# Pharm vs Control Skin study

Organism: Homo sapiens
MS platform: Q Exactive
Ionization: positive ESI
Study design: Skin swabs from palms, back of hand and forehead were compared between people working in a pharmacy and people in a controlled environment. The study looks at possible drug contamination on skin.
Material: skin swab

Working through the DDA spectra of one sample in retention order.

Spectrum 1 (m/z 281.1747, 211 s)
strong (>30%): 127.112 [C8H15O+] 155.107 [C9H15O2+] 177.091 [C11H13O2+] 195.101 [C11H15O3+] 211.075 263.165 [C16H23O3+]
medium (5-30%): 69.034 [C4H5O+] 71.050 [C4H7O+] 81.070 [C6H9+] 93.070 [C7H9+] 95.049 [C6H7O+] 95.086 [C7H11+] 107.086 [C8H11+] 109.065 [C7H9O+] 133.101 [C10H13+] 135.081 [C9H11O+] 149.096 [C10H13O+] 153.091 [C9H13O2+] 159.081 159.117 [C12H15+] 221.154 [C14H21O2+] 245.154 [C16H21O2+]
The ion is C16H25O4+. (p = 0.99)

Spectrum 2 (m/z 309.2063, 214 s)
strong (>30%): 83.049 [C5H7O+] 99.044 [C5H7O2+] 149.096 [C10H13O+] 163.112 [C11H15O+] 205.123 [C13H17O2+] 291.196 [C18H27O3+]
medium (5-30%): 85.065 [C5H9O+] 99.081 [C6H11O+] 105.070 [C8H9+] 107.086 [C8H11+] 109.065 [C7H9O+] 109.101 [C8H13+] 123.081 [C8H11O+] 125.096 [C8H13O+] 127.112 [C8H15O+] 135.081 [C9H11O+] 145.101 [C11H13+] 151.112 [C10H15O+] 153.091 [C9H13O2+] 193.123 [C12H17O2+] 223.133 [C13H19O3+] 273.185 [C18H25O2+]
The ion is C18H29O4+. (p = 0.99)

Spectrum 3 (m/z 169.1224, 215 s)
strong (>30%): 67.055 [C5H7+] 81.070 [C6H9+] 93.070 [C7H9+] 95.086 [C7H11+] 109.065 [C7H9O+] 123.081 [C8H11O+] 141.055
medium (5-30%): 55.055 [C4H7+] 71.050 [C4H7O+] 79.054 [C6H7+] 91.054 [C7H7+] 105.070 [C8H9+] 107.086 [C8H11+] 109.029 109.101 [C8H13+] 111.044 [C6H7O2+] 111.080 [C7H11O+] 123.117 [C9H15+] 127.076 [C7H11O2+] 133.101 [C10H13+] 141.091 [C8H13O2+] 151.076
The ion is C10H17O2+. (p = 1.00)

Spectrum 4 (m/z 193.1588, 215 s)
strong (>30%): 133.101 [C10H13+] 135.117 [C10H15+] 175.148 [C13H19+]
medium (5-30%): 81.070 [C6H9+] 93.070 [C7H9+] 95.086 [C7H11+] 105.070 [C8H9+] 107.086 [C8H11+] 119.086 [C9H11+] 133.065 137.096 [C9H13O+] 147.117 [C11H15+] 161.060 193.159 [precursor]
weak (<5%): 91.054 [C7H7+] 109.101 123.081 123.117 [C9H15+]
Likely formula C13H20O ([M+H]+, ion C13H21O+). (p = 0.79).
Candidates for C13H20O [M+H]+, with the chance of each: Ionone, CC(=O)C=CC1C(C)=CCCC1(C)C 0.07; 1-(3-methyl-6-prop-1-en-2-ylcyclohex-2-en-1-yl)propan-2-one, C=C(C)C1CCC(C)=CC1CC(C)=O 0.05; pseudoionone, CC(=O)C=CC=C(C)CCC=C(C)C 0.04; not listed 0.84

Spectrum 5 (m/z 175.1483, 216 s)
strong (>30%): 119.086 [C9H11+] 133.101 [C10H13+] 175.148 [precursor]
medium (5-30%): 69.070 [C5H9+] 81.070 [C6H9+] 91.054 [C7H7+] 93.070 [C7H9+] 95.086 [C7H11+] 105.070 [C8H9+] 107.086 [C8H11+] 147.117 [C11H15+]
weak (<5%): 55.055 [C4H7+] 83.086 [C6H11+] 131.086 [C10H11+] 157.102
The ion is C13H19+. (p = 1.00).
Candidates for C13H20O [M+H-H2O]+, with the chance of each: 2,5,5-trimethyl-1,3,6,7-tetrahydronaphthalen-2-ol, CC1(O)CC=C2C(=CCCC2(C)C)C1 0.12; CC1=CC2=CC(O)CC(C)(C)C2CC1 (in silico) 0.03; not listed 0.85

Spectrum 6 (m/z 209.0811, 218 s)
strong (>30%): 106.041 [C7H6O+•] 121.065 [C8H9O+] 149.060 [C9H9O2+] 177.055 [C10H9O3+]
medium (5-30%): 55.018 [C3H3O+] 75.045 [C3H7O2+] 85.029 [C4H5O2+] 91.054 [C7H7+] 93.034 [C6H5O+] 93.070 [C7H9+] 95.049 [C6H7O+] 97.065 [C6H9O+] 103.054 [C8H7+] 123.080 [C8H11O+] 125.060 [C7H9O2+] 125.096 [C8H13O+] 133.101 134.036 151.076 [C9H11O2+] 153.091 [C9H13O2+] 181.086 [C10H13O3+] 209.082 [precursor]
The ion is C11H13O4+. (p = 1.00)

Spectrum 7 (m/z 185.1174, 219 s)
strong (>30%): 55.055 [C4H7+] 83.086 [C6H11+]
medium (5-30%): 55.018 [C3H3O+] 69.070 [C5H9+] 79.055 [C6H7+] 93.070 [C7H9+] 97.101 [C7H13+] 111.081 [C7H11O+] 121.065 [C8H9O+] 125.096 [C8H13O+] 139.076 [C8H11O2+] 157.086 [C8H13O3+]
weak (<5%): 67.055 [C5H7+] 95.086 [C7H11+] 97.065 [C6H9O+] 107.086 [C8H11+] 129.091 [C7H13O2+]
The ion is C10H17O3+. (p = 1.00).
Candidates for C10H18O4 [M+H-H2O]+, with the chance of each: 8-ethoxy-8-oxooctanoic acid, CCOC(=O)CCCCCCC(=O)O 0.37; Sebacic acid, O=C(O)CCCCCCCCC(=O)O 0.06; not listed 0.57

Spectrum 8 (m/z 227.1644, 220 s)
strong (>30%): 99.044 [C5H7O2+] 107.086 [C8H11+] 109.101 [C8H13+] 121.101 [C9H13+] 123.081 [C8H11O+] 127.112 [C8H15O+] 151.112 [C10H15O+] 191.143 [C13H19O+] 209.154 [C13H21O2+]
medium (5-30%): 71.050 [C4H7O+] 85.065 [C5H9O+] 93.070 [C7H9+] 95.086 [C7H11+] 99.081 109.065 [C7H9O+] 125.096 127.075 [C7H11O2+] 133.102 [C10H13+] 135.081 149.133 [C11H17+] 167.070 173.133 [C13H17+]
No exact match. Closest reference: 7-methylidene-10-oxo-4-propan-2-ylundec-5-enoic acid, C=C(C=CC(CCC(=O)O)C(C)C)CCC(C)=O ([M+H]+ 253.1798), shifted by -26.0157 (-C2H2). Likely C13H22O3, observed as [M+H]+. The formula is firmer than the structure.

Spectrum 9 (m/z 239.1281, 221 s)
strong (>30%): 105.034 [C7H5O+] 163.075 [C10H11O2+]
medium (5-30%): 81.070 [C6H9+] 85.065 [C5H9O+] 93.070 [C7H9+] 95.049 [C6H7O+] 95.086 [C7H11+] 105.070 [C8H9+] 109.065 [C7H9O+] 121.101 [C9H13+] 123.081 [C8H11O+] 133.101 [C10H13+] 137.023 [C7H5O3+] 147.117 [C11H15+] 153.091 [C9H13O2+] 157.101 [C12H13+] 175.111 [C12H15O+] 179.108 [C11H15O2+] 193.123 [C12H17O2+] 221.118 [C13H17O3+] 221.153 239.128 [precursor]
Likely formula C13H18O4 ([M+H]+, ion C13H19O4+). (p = 0.76)

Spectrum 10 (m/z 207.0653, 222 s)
strong (>30%): 164.047 [C9H8O3+•] 179.070 [C10H11O3+] 207.065 [precursor]
medium (5-30%): 91.054 [C7H7+] 109.029 [C6H5O2+] 119.049 [C8H7O+] 121.065 [C8H9O+] 136.052 [C8H8O2+•] 147.044 [C9H7O2+] 149.024 [C8H5O3+] 149.060 [C9H9O2+] 151.076 [C9H11O2+] 174.031 [C10H6O3+•] 192.042 [C10H8O4+•]
weak (<5%): 93.070 [C7H9+] 105.070 [C8H9+] 123.044 [C7H7O2+] 123.080 [C8H11O+] 133.064 [C9H9O+] 149.096 163.039 [C9H7O3+] 177.055 [C10H9O3+]
Likely formula C11H10O4 ([M+H]+, ion C11H11O4+). (p = 0.94)

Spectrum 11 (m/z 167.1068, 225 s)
strong (>30%): 84.960 85.065 [C5H9O+] 107.086 [C8H11+] 109.065 [C7H9O+] 121.101 [C9H13+] 167.107 [precursor]
medium (5-30%): 69.070 [C5H9+] 79.054 [C6H7+] 81.070 [C6H9+] 93.070 [C7H9+] 95.086 [C7H11+] 109.101 [C8H13+] 121.065 [C8H9O+] 123.044 [C7H7O2+] 123.080 [C8H11O+] 123.117 [C9H15+] 125.060 [C7H9O2+] 125.096 [C8H13O+] 131.086 [C10H11+] 149.060 149.096 [C10H13O+] 149.133
The ion is C10H15O2+. (p = 1.00)

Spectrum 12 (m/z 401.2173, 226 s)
strong (>30%): 83.086 [C6H11+] 97.101 [C7H13+] 111.081 [C7H11O+] 125.096 [C8H13O+] 175.097 [C8H15O4+] 189.112 [C9H17O4+] 401.217 [precursor]
medium (5-30%): 55.055 [C4H7+] 67.055 [C5H7+] 69.070 [C5H9+] 79.055 [C6H7+] 81.070 [C6H9+] 93.070 [C7H9+] 107.086 [C8H11+] 129.091 [C7H13O2+] 135.081 [C9H11O+] 139.076 [C8H11O2+] 157.086 [C8H13O3+] 171.102 [C9H15O3+] 213.112 [C11H17O4+] 227.128 [C12H19O4+] 383.206 [C20H31O7+]
Tentative composition C20H33O8+. (p = 0.70)

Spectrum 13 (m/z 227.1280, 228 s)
strong (>30%): 71.049 [C4H7O+] 81.070 [C6H9+] 83.086 [C6H11+] 95.086 [C7H11+] 107.086 [C8H11+] 109.101 [C8H13+] 123.080 [C8H11O+] 125.096 [C8H13O+] 127.112 [C8H15O+] 164.151 181.178 209.155 227.128 [precursor]
medium (5-30%): 55.055 [C4H7+] 67.055 [C5H7+] 69.070 [C5H9+] 93.070 [C7H9+] 97.101 [C7H13+] 99.044 [C5H7O2+] 121.101 [C9H13+] 149.132 [C11H17+] 151.112 [C10H15O+]
The ion is C12H19O4+. May be an in-source fragment. (p = 1.00)

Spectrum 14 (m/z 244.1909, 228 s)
strong (>30%): 180.175 [C12H22N+] 226.180 [C13H24NO2+]
medium (5-30%): 81.070 [C6H9+] 83.086 [C6H11+] 95.086 [C7H11+] 97.101 [C7H13+] 107.086 [C8H11+] 121.101 [C9H13+] 163.148 [C12H19+] 173.133 [C13H17+] 181.159 [C12H21O+] 198.185 [C12H24NO+] 208.170 [C13H22NO+]
weak (<5%): 67.055 69.070 93.070 [C7H9+] 97.065
Likely formula C13H25NO3 ([M+H]+, ion C13H26NO3+). (p = 0.99).
Candidates for C13H25NO3 [M+H]+, with the chance of each: 13-amino-13-oxotridecanoic acid, NC(=O)CCCCCCCCCCCC(=O)O (in silico) 0.21; not listed 0.79

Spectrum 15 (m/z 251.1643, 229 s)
strong (>30%): 93.070 [C7H9+] 111.081 [C7H11O+] 133.101 [C10H13+] 151.112 [C10H15O+] 169.122 [C10H17O2+]
medium (5-30%): 67.055 [C5H7+] 81.070 [C6H9+] 85.065 [C5H9O+] 95.086 [C7H11+] 99.044 [C5H7O2+] 99.081 [C6H11O+] 105.070 [C8H9+] 107.086 [C8H11+] 109.065 [C7H9O+] 121.101 [C9H13+] 123.081 [C8H11O+] 125.096 [C8H13O+] 135.081 [C9H11O+] 145.101 [C11H13+] 175.112 [C12H15O+] 233.154 [C15H21O2+] 251.164 [precursor]
The ion is C15H23O3+. (p = 1.00)

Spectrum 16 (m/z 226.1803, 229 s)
strong (>30%): 81.070 [C6H9+] 163.148 [C12H19+] 180.175 [C12H22N+] 226.180 [precursor]
medium (5-30%): 55.055 [C4H7+] 57.070 [C4H9+] 67.055 [C5H7+] 69.070 [C5H9+] 83.086 [C6H11+] 93.070 [C7H9+] 95.086 [C7H11+] 97.065 [C6H9O+] 97.101 [C7H13+] 107.085 [C8H11+] 111.081 [C7H11O+] 121.101 [C9H13+] 124.112 [C8H14N+] 138.128 [C9H16N+] 173.132 181.159 [C12H21O+] 198.185 208.170
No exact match. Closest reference: FA 13:1;O2 ([M+H-H2O]+ 227.1642), shifted by -0.9840 (+HN -O). That gives C13H24NO2+. Suggests O replaced by NH (such as acid to amide). The scaffold is a hypothesis. May be an in-source fragment of 14.

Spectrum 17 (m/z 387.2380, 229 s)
strong (>30%): 55.055 [C4H7+] 83.086 [C6H11+] 97.101 [C7H13+] 107.086 [C8H11+] 125.096 [C8H13O+] 189.112 [C9H17O4+] 387.238 [precursor]
medium (5-30%): 67.055 [C5H7+] 69.034 [C4H5O+] 69.070 [C5H9+] 79.054 [C6H7+] 81.070 [C6H9+] 135.081 [C9H11O+] 143.107 [C8H15O2+] 153.091 [C9H13O2+] 171.102 [C9H15O3+] 199.133 [C11H19O3+] 227.128 [C12H19O4+] 245.139 [C12H21O5+] 369.227 [C20H33O6+]
weak (<5%): 83.049 93.070
The ion is C20H35O7+. (p = 1.00)

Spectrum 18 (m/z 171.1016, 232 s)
strong (>30%): 55.055 [C4H7+] 71.086 [C5H11+] 99.080 [C6H11O+] 100.112 107.086 [C8H11+]
medium (5-30%): 55.019 [C3H3O+] 57.070 [C4H9+] 67.055 [C5H7+] 69.070 [C5H9+] 72.081 79.055 [C6H7+] 81.070 [C6H9+] 83.049 [C5H7O+] 83.086 [C6H11+] 93.070 [C7H9+] 97.101 [C7H13+] 99.044 [C5H7O2+] 111.044 [C6H7O2+] 111.081 [C7H11O+] 125.096 [C8H13O+] 142.146 153.092 [C9H13O2+]
The ion is C9H15O3+. (p = 0.99)

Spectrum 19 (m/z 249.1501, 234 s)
strong (>30%): 89.060 109.029 [C6H5O2+]
medium (5-30%): 91.891 93.037 95.016 105.070 [C8H9+] 107.085 [C8H11+] 119.052 121.065 [C8H9O+] 125.096 [C8H13O+] 131.086 [C10H11+] 133.086 133.102 [C10H13+] 135.081 [C9H11O+] 145.102 [C11H13+] 147.117 [C11H15+] 161.097 [C11H13O+] 189.128 [C13H17O+] 191.107 [C12H15O2+] 213.127 [C15H17O+] 231.139 [C15H19O2+] 249.149 [precursor]
The ion is C15H21O3+. (p = 0.92)

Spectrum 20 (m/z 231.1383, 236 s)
strong (>30%): 173.096 [C12H13O+]
medium (5-30%): 213.128 [C15H17O+] 231.139 [precursor]
weak (<5%): 78.059 83.086 [C6H11+] 121.065 [C8H9O+] 145.101
The ion is C15H19O2+. (p = 1.00)
